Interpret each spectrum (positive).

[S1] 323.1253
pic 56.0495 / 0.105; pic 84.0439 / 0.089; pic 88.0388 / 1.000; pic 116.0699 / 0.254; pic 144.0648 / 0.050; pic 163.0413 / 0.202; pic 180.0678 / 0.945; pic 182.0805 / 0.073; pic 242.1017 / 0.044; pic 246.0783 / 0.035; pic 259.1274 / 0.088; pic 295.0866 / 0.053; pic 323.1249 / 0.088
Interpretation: Fragments: 180.0678 C6H14NO3S+, 88.0388 C3H6NO2+. C12H23N2O6S+; most likely C12H22N2O6S as [M+H]+. No structure assigned. Likely class: Carboxylic acids and derivatives. Confidence 0.98. Eluted at 0.7 min.
Candidates for C12H22N2O6S [M+H]+, with the chance of each: COC(=O)C(N)CCC(=O)NC(CC[S+](C)[O-])C(=O)OC (in silico) 0.12; other 0.88

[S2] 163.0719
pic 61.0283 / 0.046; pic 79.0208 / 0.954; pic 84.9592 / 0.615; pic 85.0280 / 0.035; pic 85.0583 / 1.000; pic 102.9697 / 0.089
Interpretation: Unassigned. Eluted at 0.7 min.

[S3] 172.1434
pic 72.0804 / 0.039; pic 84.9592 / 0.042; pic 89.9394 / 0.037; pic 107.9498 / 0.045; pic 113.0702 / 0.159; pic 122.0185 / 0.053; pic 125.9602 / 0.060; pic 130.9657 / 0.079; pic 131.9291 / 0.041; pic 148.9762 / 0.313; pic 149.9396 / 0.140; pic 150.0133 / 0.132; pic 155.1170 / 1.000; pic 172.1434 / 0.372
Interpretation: Main product ions: 155.1170 C8H15N2O+, 113.0702 C5H9N2O+. Ion formula C8H18N3O+; adduct and structure open. Confidence 0.96. Eluted at 1.0 min.

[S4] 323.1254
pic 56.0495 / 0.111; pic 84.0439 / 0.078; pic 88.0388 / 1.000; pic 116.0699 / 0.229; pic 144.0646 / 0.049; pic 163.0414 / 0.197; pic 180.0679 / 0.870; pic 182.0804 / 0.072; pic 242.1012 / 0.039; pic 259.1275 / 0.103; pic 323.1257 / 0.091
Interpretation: Main product ions: 180.0679 C6H14NO3S+, 88.0388 C3H6NO2+. C12H23N2O6S+; most likely C12H22N2O6S as [M+H]+. No structure assigned. Confidence 0.98. Eluted at 1.1 min.
Candidates for C12H22N2O6S [M+H]+, with the chance of each: COC(=O)C(N)CCC(=O)NC(CC[S+](C)[O-])C(=O)OC (in silico) 0.12; other 0.88

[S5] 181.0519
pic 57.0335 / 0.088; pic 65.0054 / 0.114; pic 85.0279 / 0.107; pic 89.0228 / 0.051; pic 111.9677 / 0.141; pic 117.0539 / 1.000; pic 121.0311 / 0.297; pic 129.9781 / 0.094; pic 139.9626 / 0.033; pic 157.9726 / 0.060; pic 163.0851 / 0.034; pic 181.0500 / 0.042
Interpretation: Fragments: 121.0311 C4H9O2S+, 117.0539 C5H9O3+, 85.0279 C4H5O2+, 65.0054 CH5OS+. C6H13O4S+; most likely C6H12O4S as [M+H]+. No structure assigned. Confidence 0.91. Eluted at 1.1 min.

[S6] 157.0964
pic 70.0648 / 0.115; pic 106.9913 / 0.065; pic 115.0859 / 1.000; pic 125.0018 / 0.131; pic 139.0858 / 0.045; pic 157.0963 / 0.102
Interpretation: Main product ions: 115.0859 C5H11N2O+, 70.0648 C4H8N+. C7H13N2O2+; most likely C7H12N2O2 as [M+H]+. No structure assigned. Confidence 0.83. Eluted at 1.1 min.
Candidates for C7H12N2O2 [M+H]+, with the chance of each: CC(=O)NC1CCCNC1=O 0.33; other 0.67

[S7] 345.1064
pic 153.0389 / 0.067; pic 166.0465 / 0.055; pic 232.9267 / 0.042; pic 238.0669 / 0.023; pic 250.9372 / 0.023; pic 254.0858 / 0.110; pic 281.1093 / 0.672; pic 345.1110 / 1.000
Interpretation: No confident match or formula. Eluted at 1.1 min.

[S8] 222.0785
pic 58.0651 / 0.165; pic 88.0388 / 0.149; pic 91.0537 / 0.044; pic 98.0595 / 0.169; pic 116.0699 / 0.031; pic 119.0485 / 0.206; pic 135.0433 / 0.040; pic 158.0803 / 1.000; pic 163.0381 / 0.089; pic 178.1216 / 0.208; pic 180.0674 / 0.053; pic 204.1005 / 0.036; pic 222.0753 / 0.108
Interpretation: Assigned ions: 158.0803 C7H12NO3+, 119.0485 C8H7O+, 98.0595 C5H8NO+, 58.0651 C3H8N+. C8H16NO4S+; most likely C8H15NO4S as [M+H]+. No structure assigned. Likely class: Carboxylic acids and derivatives. Confidence 0.94. Eluted at 1.2 min.

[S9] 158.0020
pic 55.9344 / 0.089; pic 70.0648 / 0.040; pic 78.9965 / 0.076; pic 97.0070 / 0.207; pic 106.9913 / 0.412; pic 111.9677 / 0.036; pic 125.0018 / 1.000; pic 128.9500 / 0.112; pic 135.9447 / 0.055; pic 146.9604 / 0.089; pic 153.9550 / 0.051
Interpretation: Unknown. Eluted at 1.4 min.

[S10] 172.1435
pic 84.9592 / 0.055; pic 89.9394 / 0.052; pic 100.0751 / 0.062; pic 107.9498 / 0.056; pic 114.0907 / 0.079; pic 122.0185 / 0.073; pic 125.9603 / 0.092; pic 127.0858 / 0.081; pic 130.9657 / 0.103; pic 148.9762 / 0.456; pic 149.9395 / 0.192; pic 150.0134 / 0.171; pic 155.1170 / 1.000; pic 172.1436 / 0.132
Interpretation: Assigned ions: 155.1170 C8H15N2O+, 127.0858 C6H11N2O+. Ion formula C8H18N3O+; adduct and structure open. Confidence 0.96. Eluted at 1.4 min.

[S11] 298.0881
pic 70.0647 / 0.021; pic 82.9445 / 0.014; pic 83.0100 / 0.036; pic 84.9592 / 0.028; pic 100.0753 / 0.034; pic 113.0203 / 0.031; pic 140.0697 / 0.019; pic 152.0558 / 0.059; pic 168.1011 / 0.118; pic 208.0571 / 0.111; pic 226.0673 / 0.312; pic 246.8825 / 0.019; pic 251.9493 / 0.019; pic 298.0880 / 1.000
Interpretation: Main product ions: 226.0673 C8H13NNaO5+, 168.1011 C9H14NO2+. C11H17NNaO7+; most likely C11H17NO7 as [M+Na]+. No structure assigned. Confidence 0.93. Eluted at 1.4 min.

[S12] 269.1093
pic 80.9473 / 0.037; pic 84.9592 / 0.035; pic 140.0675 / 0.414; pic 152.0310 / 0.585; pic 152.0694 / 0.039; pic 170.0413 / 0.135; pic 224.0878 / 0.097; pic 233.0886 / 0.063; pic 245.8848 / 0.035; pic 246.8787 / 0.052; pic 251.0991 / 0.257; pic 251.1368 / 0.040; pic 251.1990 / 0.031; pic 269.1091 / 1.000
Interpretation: Assigned ions: 251.0991 C10H16N2NaO4+, 152.0310 C5H7NNaO3+, 140.0675 C5H11NNaO2+. C10H18N2NaO5+; most likely C10H18N2O5 as [M+Na]+. No structure assigned. Confidence 0.95. Eluted at 1.4 min.
Candidates for C10H18N2O5 [M+Na]+, with the chance of each: gamma-glutamylvaline, CC(C)C(NC(=O)CCC(N)C(=O)O)C(=O)O 0.09; CC(C)C(N)C(=O)OC(=O)CCC(N)C(=O)O 0.07; other 0.84

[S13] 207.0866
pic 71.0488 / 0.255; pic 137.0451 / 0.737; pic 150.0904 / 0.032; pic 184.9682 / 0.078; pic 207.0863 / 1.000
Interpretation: Fragments: 137.0451 C5H5N4O+, 71.0488 C4H7O+. C9H11N4O2+; most likely C9H10N4O2 as [M+H]+. No structure assigned. Likely class: Imidazopyrimidines. Confidence 0.95. Eluted at 1.5 min.
Candidates for C9H10N4O2 [M+H]+, with the chance of each: CC(=O)CCn1cnc2c(=O)[nH]cnc21 (in silico) 0.13; CC(=O)CCn1cnc2nc[nH]c(=O)c21 (in silico) 0.07; 9-(oxolan-2-yl)-1H-purin-6-one, O=c1[nH]cnc2c1ncn2C1CCCO1 0.04; other 0.76

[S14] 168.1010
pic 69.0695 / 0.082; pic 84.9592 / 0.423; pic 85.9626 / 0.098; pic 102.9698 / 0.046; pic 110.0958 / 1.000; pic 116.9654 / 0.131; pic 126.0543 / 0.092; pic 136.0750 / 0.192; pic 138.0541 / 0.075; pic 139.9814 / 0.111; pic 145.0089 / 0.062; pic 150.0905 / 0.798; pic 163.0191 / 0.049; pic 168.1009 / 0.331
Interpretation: Assigned ions: 150.0905 C9H12NO+, 136.0750 C8H10NO+, 110.0958 C7H12N+. C9H14NO2+; most likely C9H13NO2 as [M+H]+. No structure assigned. Confidence 0.94. Eluted at 1.5 min.

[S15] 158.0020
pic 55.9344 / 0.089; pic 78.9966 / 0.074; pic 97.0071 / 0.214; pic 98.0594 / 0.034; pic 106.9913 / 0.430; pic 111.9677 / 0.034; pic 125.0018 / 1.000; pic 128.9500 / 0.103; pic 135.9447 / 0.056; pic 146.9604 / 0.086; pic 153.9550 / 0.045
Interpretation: Unassigned. Eluted at 1.7 min.

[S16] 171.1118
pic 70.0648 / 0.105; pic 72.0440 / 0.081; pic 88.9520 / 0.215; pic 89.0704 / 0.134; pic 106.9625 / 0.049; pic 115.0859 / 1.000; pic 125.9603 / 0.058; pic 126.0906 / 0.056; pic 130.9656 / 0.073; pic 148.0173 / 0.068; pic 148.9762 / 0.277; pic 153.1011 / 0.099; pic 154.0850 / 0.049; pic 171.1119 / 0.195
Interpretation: Ion formula C8H15N2O2+; adduct and structure open. Confidence 1.00. Eluted at 1.7 min.

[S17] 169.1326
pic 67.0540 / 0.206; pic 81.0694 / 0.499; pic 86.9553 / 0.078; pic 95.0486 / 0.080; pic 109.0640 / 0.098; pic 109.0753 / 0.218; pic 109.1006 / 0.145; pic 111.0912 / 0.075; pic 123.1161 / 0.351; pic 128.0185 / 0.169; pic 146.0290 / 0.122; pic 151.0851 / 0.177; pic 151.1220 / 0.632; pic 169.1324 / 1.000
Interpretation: Main product ions: 151.1220 C9H15N2+, 81.0694 C6H9+. Ion formula C9H17N2O+; adduct and structure open. Confidence 0.99. Eluted at 1.7 min.

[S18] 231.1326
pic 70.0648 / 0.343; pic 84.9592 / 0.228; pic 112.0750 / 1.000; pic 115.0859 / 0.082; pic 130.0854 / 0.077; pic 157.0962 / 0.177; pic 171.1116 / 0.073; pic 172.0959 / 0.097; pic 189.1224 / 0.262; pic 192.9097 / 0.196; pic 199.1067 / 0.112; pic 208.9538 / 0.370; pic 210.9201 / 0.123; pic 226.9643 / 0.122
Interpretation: Peaks explained: 199.1067 C9H15N2O3+, 189.1224 C8H17N2O3+, 172.0959 C8H14NO3+, 157.0962 C7H13N2O2+, 112.0750 C6H10NO+, 70.0648 C4H8N+. C10H19N2O4+; most likely C10H18N2O4 as [M+H]+. No structure assigned. Likely class: Carboxylic acids and derivatives. Confidence 0.97. Eluted at 1.9 min.
Candidates for C10H18N2O4 [M+H]+, with the chance of each: N,N'-Diacetyl-lysine, CC(=O)NCCCCC(NC(C)=O)C(=O)O 0.08; COC(=O)C(CCCNC(C)=O)NC(C)=O (in silico) 0.07; other 0.85

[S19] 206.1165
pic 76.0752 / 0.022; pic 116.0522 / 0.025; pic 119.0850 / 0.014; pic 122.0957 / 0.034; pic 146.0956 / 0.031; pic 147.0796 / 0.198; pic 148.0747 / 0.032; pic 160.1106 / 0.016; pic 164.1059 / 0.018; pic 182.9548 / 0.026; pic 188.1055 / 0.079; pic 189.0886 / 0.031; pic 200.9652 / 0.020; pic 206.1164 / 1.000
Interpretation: Peaks explained: 188.1055 C12H14NO+, 147.0796 C10H11O+, 122.0957 C8H12N+. Ion formula C12H16NO2+; adduct and structure open. Confidence 0.99. Eluted at 2.0 min.

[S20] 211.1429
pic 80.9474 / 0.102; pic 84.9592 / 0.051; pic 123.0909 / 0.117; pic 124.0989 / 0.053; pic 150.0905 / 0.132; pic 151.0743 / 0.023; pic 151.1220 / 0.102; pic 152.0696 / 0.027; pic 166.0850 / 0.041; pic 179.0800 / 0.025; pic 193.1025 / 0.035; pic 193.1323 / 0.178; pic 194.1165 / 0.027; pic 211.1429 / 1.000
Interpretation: Assigned ions: 193.1323 C11H17N2O+, 150.0905 C9H12NO+. Ion formula C11H19N2O2+; adduct and structure open. Confidence 0.99. Eluted at 2.1 min.

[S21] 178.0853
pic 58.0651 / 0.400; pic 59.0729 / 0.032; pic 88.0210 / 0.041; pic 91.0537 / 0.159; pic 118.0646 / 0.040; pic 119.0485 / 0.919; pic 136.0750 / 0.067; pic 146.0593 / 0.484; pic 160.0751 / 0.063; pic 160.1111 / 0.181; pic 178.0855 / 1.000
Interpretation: Fragments: 160.0751 C10H10NO+, 146.0593 C9H8NO+, 136.0750 C8H10NO+, 119.0485 C8H7O+, 91.0537 C7H7+, 58.0651 C3H8N+. Ion formula C10H12NO2+; adduct and structure open. Confidence 0.99. Eluted at 2.2 min.
Candidates, with the chance of each: 3-(methoxymethyl)-1H-indol-5-ol, COCc1c[nH]c2ccc(O)cc12 as [M+H]+ 0.34; N-Acetyldopamine, CC(=O)NCCc1ccc(O)c(O)c1 as [M+H-H2O]+ 0.09; other 0.57

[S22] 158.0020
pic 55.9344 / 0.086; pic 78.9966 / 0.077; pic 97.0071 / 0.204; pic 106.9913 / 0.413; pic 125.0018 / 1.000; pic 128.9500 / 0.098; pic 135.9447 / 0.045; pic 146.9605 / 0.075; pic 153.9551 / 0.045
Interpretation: No confident match or formula. Eluted at 2.2 min.

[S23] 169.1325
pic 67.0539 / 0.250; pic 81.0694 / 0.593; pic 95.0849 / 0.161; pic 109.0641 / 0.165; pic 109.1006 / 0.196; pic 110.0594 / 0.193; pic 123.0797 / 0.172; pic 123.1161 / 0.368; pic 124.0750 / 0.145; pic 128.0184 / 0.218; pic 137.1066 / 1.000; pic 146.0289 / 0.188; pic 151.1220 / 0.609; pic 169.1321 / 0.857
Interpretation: Ion formula C9H17N2O+; adduct and structure open. Confidence 0.99. Eluted at 2.2 min.

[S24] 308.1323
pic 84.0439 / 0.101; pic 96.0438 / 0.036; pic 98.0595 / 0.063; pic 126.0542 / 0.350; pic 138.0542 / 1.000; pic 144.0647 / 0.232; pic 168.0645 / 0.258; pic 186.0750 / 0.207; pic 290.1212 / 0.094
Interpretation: Fragments: 168.0645 C8H10NO3+, 138.0542 C7H8NO2+, 126.0542 C6H8NO2+. C12H22NO8+; most likely C12H21NO8 as [M+H]+. No structure assigned. Confidence 0.99. Eluted at 2.2 min.
Candidates for C12H21NO8 [M+H]+, with the chance of each: COC1OC(CO)C(O)C(OC(C)C(=O)O)C1NC(C)=O 0.47; other 0.53

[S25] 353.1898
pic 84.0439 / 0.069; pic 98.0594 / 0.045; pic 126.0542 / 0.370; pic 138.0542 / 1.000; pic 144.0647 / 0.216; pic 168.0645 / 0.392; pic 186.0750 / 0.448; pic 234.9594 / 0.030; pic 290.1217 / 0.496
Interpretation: C14H29N2O8+; most likely C14H25NO8 as [M+NH4]+. No structure assigned. Confidence 0.91. Eluted at 2.2 min.

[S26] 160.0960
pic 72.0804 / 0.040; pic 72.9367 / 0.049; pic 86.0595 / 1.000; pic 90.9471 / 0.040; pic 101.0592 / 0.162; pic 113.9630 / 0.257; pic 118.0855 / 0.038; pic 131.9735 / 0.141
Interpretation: Losses: C2H2O (ketene) to 118.0855, C3H6O2 (methyl acetate or propionic acid) to 86.0595. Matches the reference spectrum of C2:0 N-Acyl 5-aminovaleric acid. Formula C7H13NO3, ion [M+H]+, structure CC(=O)NCCCCC(=O)O. Eluted at 2.3 min.

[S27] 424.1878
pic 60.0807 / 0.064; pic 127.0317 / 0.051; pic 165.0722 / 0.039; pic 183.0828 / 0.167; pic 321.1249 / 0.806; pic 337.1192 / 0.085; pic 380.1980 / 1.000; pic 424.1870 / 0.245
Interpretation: Fragment formulas: 380.1980 C19H30N3O3S+, 321.1249 C16H21N2O3S+. Ion formula C20H30N3O5S+; adduct and structure open. Confidence 0.98. Eluted at 2.3 min.

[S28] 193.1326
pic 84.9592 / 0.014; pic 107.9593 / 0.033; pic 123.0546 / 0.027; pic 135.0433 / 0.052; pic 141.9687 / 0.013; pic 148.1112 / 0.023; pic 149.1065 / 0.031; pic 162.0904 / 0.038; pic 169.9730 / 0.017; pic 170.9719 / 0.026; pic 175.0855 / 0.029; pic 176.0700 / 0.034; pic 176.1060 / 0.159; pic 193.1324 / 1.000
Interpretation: Fragment formulas: 176.1060 C11H14NO+, 162.0904 C10H12NO+, 149.1065 C9H13N2+, 148.1112 C10H14N+, 123.0546 C6H7N2O+. Ion formula C11H17N2O+; adduct and structure open. Confidence 0.99. Eluted at 2.4 min.

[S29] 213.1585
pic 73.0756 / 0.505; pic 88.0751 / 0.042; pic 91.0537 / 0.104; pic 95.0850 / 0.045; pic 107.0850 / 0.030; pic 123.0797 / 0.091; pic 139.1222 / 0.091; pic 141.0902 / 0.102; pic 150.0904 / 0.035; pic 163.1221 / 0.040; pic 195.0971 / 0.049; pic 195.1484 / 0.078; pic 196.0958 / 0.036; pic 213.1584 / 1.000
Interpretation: Fragments: 141.0902 C8H13O2+, 123.0797 C8H11O+, 91.0537 C7H7+, 73.0756 C3H9N2+. Ion formula C11H21N2O2+; adduct and structure open. Confidence 0.95. Eluted at 2.4 min.

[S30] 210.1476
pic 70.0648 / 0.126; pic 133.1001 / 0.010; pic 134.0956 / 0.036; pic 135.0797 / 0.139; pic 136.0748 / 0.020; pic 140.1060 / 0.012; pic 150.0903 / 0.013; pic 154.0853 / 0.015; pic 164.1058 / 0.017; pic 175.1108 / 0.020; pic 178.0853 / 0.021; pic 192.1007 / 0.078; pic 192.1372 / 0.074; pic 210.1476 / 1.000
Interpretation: Fragment formulas: 192.1372 C12H18NO+, 175.1108 C12H15O+, 136.0748 C8H10NO+, 135.0797 C9H11O+, 134.0956 C9H12N+, 70.0648 C4H8N+. Ion formula C12H20NO2+; adduct and structure open. Confidence 0.99. Eluted at 2.4 min.

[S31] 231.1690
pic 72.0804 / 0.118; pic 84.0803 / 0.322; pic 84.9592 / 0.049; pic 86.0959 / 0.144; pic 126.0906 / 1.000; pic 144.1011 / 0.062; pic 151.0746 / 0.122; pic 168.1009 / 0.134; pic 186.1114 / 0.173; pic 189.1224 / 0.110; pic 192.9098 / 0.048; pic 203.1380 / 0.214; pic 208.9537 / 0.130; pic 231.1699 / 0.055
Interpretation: Fragments: 203.1380 C9H19N2O3+, 186.1114 C9H16NO3+, 168.1009 C9H14NO2+, 126.0906 C7H12NO+, 86.0959 C5H12N+, 84.0803 C5H10N+. C11H23N2O3+; most likely C11H22N2O3 as [M+H]+. No structure assigned. Confidence 0.84. Eluted at 2.5 min.

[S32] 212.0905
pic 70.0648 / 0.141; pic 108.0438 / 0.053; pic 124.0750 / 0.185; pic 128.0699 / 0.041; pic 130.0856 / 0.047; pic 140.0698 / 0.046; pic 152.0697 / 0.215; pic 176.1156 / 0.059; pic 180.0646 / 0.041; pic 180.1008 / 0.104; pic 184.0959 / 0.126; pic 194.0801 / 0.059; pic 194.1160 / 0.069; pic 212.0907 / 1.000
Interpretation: Peaks explained: 194.0801 C10H12NO3+, 184.0959 C9H14NO3+, 152.0697 C8H10NO2+, 124.0750 C7H10NO+, 108.0438 C6H6NO+, 70.0648 C4H8N+. Ion formula C10H14NO4+; adduct and structure open. Confidence 0.98. Eluted at 2.6 min.

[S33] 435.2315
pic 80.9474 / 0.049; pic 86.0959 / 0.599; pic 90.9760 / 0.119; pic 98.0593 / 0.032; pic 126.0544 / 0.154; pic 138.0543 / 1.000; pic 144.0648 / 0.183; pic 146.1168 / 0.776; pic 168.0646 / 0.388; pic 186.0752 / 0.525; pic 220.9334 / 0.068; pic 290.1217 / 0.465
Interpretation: Fragments: 186.0752 C8H12NO4+, 146.1168 C7H16NO2+, 138.0543 C7H8NO2+, 86.0959 C5H12N+. C19H35N2O9+; most likely C19H34N2O9 as [M+H]+. No structure assigned. Confidence 0.95. Eluted at 2.6 min.

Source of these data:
Source given for the study: environmental samples
Material: algae extract
Method: laboratory 30
Extract: PPL solid-phase extraction
Dataset: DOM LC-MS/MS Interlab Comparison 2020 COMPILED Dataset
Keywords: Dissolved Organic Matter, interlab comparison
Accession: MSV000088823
